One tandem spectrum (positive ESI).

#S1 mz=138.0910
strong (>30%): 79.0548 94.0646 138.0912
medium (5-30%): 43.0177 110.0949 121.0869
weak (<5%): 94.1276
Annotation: Composition C8H12NO+; not identified further. Estimated probability 1.00. RT 3438 s.
Structure candidates for C8H12NO [M]+, most likely first: 1-hydroxy-3,4,5-trimethylpyridin-1-ium, Cc1c[n+](O)cc(C)c1C, p=0.12 | 1-hydroxy-2,3,4-trimethylpyridin-1-ium, Cc1cc[n+](O)c(C)c1C, p=0.07 | 1-hydroxy-2,4,6-trimethylpyridin-1-ium, Cc1cc(C)[n+](O)c(C)c1, p=0.05 | other, p=0.76
Peak assignments: 43.0177 C2H3O+ | 79.0548 C6H7+ | 94.0646 C6H8N+ | 138.0912 precursor

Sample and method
Organism or sample type: Homo sapiens
Acquired on: 6545 Q-TOF LC/MS
Study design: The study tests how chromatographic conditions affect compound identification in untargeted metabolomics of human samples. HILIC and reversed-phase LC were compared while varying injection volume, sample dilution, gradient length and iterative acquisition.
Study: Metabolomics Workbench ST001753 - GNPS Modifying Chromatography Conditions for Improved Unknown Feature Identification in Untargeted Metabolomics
Keywords: GNPS
